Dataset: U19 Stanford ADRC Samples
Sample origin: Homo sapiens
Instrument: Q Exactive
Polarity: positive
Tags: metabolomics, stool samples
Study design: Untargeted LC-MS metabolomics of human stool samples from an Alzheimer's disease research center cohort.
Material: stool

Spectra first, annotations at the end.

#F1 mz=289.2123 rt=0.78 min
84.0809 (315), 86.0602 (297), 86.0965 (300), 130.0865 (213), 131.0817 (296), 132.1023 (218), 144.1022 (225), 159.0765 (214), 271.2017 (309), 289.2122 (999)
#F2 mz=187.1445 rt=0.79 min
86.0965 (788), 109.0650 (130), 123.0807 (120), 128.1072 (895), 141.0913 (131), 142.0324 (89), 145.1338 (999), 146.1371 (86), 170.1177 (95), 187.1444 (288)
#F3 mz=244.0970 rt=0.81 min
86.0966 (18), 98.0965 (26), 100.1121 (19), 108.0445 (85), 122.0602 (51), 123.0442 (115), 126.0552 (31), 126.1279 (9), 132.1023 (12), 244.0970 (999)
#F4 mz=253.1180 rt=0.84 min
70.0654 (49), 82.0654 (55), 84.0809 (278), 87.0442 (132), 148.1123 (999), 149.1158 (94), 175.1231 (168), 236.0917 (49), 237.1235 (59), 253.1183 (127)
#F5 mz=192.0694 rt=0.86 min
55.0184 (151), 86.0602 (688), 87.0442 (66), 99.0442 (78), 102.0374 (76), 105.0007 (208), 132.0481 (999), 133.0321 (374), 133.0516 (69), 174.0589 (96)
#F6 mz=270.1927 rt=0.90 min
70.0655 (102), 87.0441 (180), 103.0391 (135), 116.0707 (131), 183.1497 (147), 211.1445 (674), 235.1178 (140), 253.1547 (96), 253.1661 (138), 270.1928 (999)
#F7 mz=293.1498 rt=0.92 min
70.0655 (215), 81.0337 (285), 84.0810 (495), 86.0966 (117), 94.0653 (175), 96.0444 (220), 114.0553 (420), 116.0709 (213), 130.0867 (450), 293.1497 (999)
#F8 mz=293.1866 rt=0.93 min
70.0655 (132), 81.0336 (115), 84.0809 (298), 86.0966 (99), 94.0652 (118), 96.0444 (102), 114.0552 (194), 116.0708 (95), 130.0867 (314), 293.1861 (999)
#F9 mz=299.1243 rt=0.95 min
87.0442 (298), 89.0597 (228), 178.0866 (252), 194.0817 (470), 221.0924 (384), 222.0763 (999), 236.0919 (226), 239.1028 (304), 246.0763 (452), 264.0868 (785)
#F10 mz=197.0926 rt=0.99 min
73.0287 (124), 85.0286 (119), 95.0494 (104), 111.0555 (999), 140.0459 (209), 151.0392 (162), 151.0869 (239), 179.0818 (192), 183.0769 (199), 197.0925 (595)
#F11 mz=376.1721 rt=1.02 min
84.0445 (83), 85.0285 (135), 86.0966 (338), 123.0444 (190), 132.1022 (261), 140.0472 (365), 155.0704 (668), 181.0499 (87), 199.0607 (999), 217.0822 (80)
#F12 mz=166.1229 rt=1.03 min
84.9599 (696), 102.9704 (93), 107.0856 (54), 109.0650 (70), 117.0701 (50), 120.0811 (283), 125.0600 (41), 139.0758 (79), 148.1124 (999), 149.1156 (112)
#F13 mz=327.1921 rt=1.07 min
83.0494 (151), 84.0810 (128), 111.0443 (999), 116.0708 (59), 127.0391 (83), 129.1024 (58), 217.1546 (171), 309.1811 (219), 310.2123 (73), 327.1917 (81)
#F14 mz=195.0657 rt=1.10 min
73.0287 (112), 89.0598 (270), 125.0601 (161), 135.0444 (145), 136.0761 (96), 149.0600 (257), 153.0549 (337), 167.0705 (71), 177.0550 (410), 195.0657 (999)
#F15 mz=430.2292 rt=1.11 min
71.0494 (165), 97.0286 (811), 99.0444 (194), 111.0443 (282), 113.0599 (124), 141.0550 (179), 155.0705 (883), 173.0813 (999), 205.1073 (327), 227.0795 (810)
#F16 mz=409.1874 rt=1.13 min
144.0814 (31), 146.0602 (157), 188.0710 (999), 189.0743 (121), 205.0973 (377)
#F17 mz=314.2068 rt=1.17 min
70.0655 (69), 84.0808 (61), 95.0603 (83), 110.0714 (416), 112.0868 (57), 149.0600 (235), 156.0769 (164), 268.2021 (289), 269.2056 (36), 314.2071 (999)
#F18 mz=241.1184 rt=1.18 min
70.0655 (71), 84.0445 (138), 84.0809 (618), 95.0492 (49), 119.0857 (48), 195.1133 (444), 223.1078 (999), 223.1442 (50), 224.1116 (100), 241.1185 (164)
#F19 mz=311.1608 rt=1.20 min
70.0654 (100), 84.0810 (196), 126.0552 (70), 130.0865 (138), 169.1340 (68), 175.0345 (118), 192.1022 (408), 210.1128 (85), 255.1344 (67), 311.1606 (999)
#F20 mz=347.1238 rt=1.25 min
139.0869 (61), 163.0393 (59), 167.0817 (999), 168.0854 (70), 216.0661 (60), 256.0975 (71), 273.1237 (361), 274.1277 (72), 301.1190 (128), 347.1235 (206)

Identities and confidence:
F1 (289.2123): The ion is C14H29N2O4+.
Assigned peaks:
289.2122: C14H29N2O4+ precursor
271.2017: C14H27N2O3+ loss of H2O
159.0765: C6H11N2O3+
144.1022: C7H14NO2+
132.1023: C6H14NO2+
131.0817: C5H11N2O2+
130.0865: C6H12NO2+
86.0965: C5H12N+
86.0602: C4H8NO+
84.0809: C5H10N+
F2 (187.1445): The ion is C9H19N2O2+. Class: Carboxylic acids and derivatives.
Assigned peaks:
187.1444: C9H19N2O2+ precursor
170.1177: C9H16NO2+ loss of NH3
145.1338: C7H17N2O+ loss of C2H2O
141.0913: C8H13O2+ loss of CH6N2
128.1072: C7H14NO+ loss of C2H5NO
123.0807: C8H11O+ loss of CH8N2O
109.0650: C7H9O+ loss of C2H10N2O
86.0965: C5H12N+
F3 (244.0970): The ion is C14H14NO3+. Confidence 1.00.
Assigned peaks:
244.0970: C14H14NO3+ precursor
126.0552: C6H8NO2+
123.0442: C7H7O2+
122.0602: C7H8NO+
108.0445: C6H6NO+
F4 (253.1180): Ion formula probably C12H17N2O4+. Confidence 0.76.
Assigned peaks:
253.1183: C12H17N2O4+ precursor
236.0917: C12H14NO4+ loss of NH3
175.1231: C11H15N2+ loss of CH2O4
148.1123: C10H14N+
87.0442: C4H7O2+
84.0809: C5H10N+
82.0654: C5H8N+
70.0654: C4H8N+
F5 (192.0694): The ion is C7H14NO3S+. Class: Carboxylic acids and derivatives. Confidence 0.99.
Assigned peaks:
174.0589: C7H12NO2S+ loss of H2O
133.0321: C5H9O2S+ loss of C2H5NO
132.0481: C5H10NOS+ loss of C2H4O2
105.0007: C3H5O2S+ loss of C4H9NO
102.0374: C4H8NS+ loss of C3H6O3
99.0442: C5H7O2+ loss of C2H7NOS
87.0442: C4H7O2+
86.0602: C4H8NO+
55.0184: C3H3O+
F6 (270.1927): Likely formula C12H23N5O2 ([M+H]+, ion C12H24N5O2+).
Assigned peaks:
270.1928: C12H24N5O2+ precursor
253.1661: C12H21N4O2+ loss of NH3
211.1445: C11H19N2O2+ loss of CH5N3
183.1497: C10H19N2O+ loss of C2H5N3O
116.0707: C5H10NO2+
87.0441: C4H7O2+
70.0655: C4H8N+
Possible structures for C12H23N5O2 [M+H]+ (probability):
cyclo(L-Leu-Arg), CC(C)CC1NC(=O)C(CCCNC(=N)N)NC1=O: 0.38
CCC(C)C1NC(=O)C(CCCNC(=N)N)NC1=O (in silico): 0.04
something else: 0.58
F7 (293.1498): C15H21N2O4+ fits the precursor and fragments; [M+H]+ of C15H20N2O4. Structure not assigned.
Assigned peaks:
293.1497: C15H21N2O4+ precursor
130.0867: C6H12NO2+
116.0709: C5H10NO2+
114.0553: C5H8NO2+
96.0444: C5H6NO+
94.0653: C6H8N+
86.0966: C5H12N+
84.0810: C5H10N+
81.0337: C5H5O+
70.0655: C4H8N+
F8 (293.1866): The ion is C16H25N2O3+.
Assigned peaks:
293.1861: C16H25N2O3+ precursor
130.0867: C6H12NO2+
116.0708: C5H10NO2+
114.0552: C5H8NO2+
96.0444: C5H6NO+
94.0652: C6H8N+
86.0966: C5H12N+
84.0809: C5H10N+
81.0336: C5H5O+
70.0655: C4H8N+
F9 (299.1243): Ion formula probably C13H19N2O6+. Confidence 0.74.
Assigned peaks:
264.0868: C13H14NO5+ loss of H2O + NH3
246.0763: C13H12NO4+ loss of 2 H2O + NH3
239.1028: C11H15N2O4+ loss of C2H4O2
236.0919: C12H14NO4+ loss of CH5NO2
222.0763: C11H12NO4+ loss of C2H7NO2
221.0924: C11H13N2O3+ loss of C2H6O3
194.0817: C10H12NO3+
178.0866: C10H12NO2+
89.0597: C4H9O2+
87.0442: C4H7O2+
Possible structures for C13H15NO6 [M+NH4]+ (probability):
O=C(O)CCc1cc(O)c2n(c1=O)C(C(=O)O)CCC2: 0.16
something else: 0.84
F10 (197.0926): The ion is C9H13N2O3+.
Assigned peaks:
197.0925: C9H13N2O3+ precursor
183.0769: C8H11N2O3+ loss of CH2
179.0818: C9H11N2O2+ loss of H2O
151.0869: C8H11N2O+ loss of CH2O2
151.0392: C8H7O3+ loss of CH6N2
111.0555: C5H7N2O+ loss of C4H6O2
95.0494: C6H7O+
85.0286: C4H5O2+
73.0287: C3H5O2+
F11 (376.1721): Likely formula C15H25N3O8 ([M+H]+, ion C15H26N3O8+). Class: Polypeptides.
Assigned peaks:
217.0822: C8H13N2O5+
199.0607: C9H11O5+
181.0499: C9H9O4+
155.0704: C8H11O3+
140.0472: C7H8O3+•
132.1022: C6H14NO2+
123.0444: C7H7O2+
86.0966: C5H12N+
85.0285: C4H5O2+
84.0445: C4H6NO+
F12 (166.1229): The ion is C10H16NO+. Class: Benzene and substituted derivatives. Confidence 1.00.
Assigned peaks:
148.1124: C10H14N+ loss of H2O
120.0811: C8H10N+ loss of C2H6O
117.0701: C9H9+ loss of CH7NO
109.0650: C7H9O+ loss of C3H7N
107.0856: C8H11+ loss of C2H5NO
F13 (327.1921): Likely formula C16H26N2O5 ([M+H]+, ion C16H27N2O5+). Confidence 0.95.
Assigned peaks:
327.1917: C16H27N2O5+ precursor
309.1811: C16H25N2O4+ loss of H2O
217.1546: C10H21N2O3+
129.1024: C6H13N2O+
127.0391: C6H7O3+
116.0708: C5H10NO2+
111.0443: C6H7O2+
84.0810: C5H10N+
83.0494: C5H7O+
Possible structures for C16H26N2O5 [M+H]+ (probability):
CCN(CC)C1C2OCC(O2)C(NCc2ccc(CO)o2)C1O: 0.21
something else: 0.79
F14 (195.0657): Likely formula C10H10O4 ([M+H]+, ion C10H11O4+).
Assigned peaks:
195.0657: C10H11O4+ precursor
177.0550: C10H9O3+ loss of H2O
167.0705: C9H11O3+ loss of CO
153.0549: C8H9O3+ loss of C2H2O
149.0600: C9H9O2+ loss of CH2O2
135.0444: C8H7O2+ loss of C2H4O2
125.0601: C7H9O2+ loss of C3H2O2
73.0287: C3H5O2+
F15 (430.2292): The ion is C17H36NO11+. Class: Organooxygen compounds.
Assigned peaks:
227.0795: C10H13NO5+•
205.1073: C9H17O5+
173.0813: C8H13O4+
155.0705: C8H11O3+
141.0550: C7H9O3+
113.0599: C6H9O2+
111.0443: C6H7O2+
99.0444: C5H7O2+
97.0286: C5H5O2+
71.0494: C4H7O+
F16 (409.1874): The ion is C22H25N4O4+. Class: Indoles and derivatives. Confidence 0.99.
Assigned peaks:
205.0973: C11H13N2O2+
188.0710: C11H10NO2+
146.0602: C9H8NO+
Possible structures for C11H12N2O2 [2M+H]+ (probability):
Tryptophan, NC(Cc1c[nH]c2ccccc12)C(=O)O: 0.30
something else: 0.70
F17 (314.2068): The ion is C15H28N3O4+. Class: Carboxylic acids and derivatives. Confidence 0.99.
Assigned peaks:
314.2071: C15H28N3O4+ precursor
268.2021: C14H26N3O2+ loss of CH2O2
156.0769: C6H10N3O2+
149.0600: C9H9O2+
112.0868: C5H10N3+
110.0714: C5H8N3+
95.0603: C5H7N2+
84.0808: C5H10N+
70.0655: C4H8N+
F18 (241.1184): Likely formula C11H16N2O4 ([M+H]+, ion C11H17N2O4+). Confidence 0.84.
Assigned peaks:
241.1185: C11H17N2O4+ precursor
223.1078: C11H15N2O3+ loss of H2O
195.1133: C10H15N2O2+ loss of CH2O2
119.0857: C9H11+
95.0492: C6H7O+
84.0809: C5H10N+
84.0445: C4H6NO+
70.0655: C4H8N+
F19 (311.1608): Likely formula C15H22N2O5 ([M+H]+, ion C15H23N2O5+). Class: Carboxylic acids and derivatives.
Assigned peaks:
311.1606: C15H23N2O5+ precursor
255.1344: C12H19N2O4+ loss of C3H4O
210.1128: C11H16NO3+
192.1022: C11H14NO2+
175.0345: C5H7N2O5+
169.1340: C9H17N2O+
130.0865: C6H12NO2+
126.0552: C6H8NO2+
84.0810: C5H10N+
70.0654: C4H8N+
F20 (347.1238): Likely formula C17H18N2O6 ([M+H]+, ion C17H19N2O6+). Confidence 0.96.
Assigned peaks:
347.1235: C17H19N2O6+ precursor
301.1190: C16H17N2O4+ loss of CH2O2
273.1237: C15H17N2O3+ loss of C2H2O3
256.0975: C15H14NO3+ loss of C2H5NO3
216.0661: C12H10NO3+
167.0817: C8H11N2O2+
163.0393: C9H7O3+
139.0869: C7H11N2O+
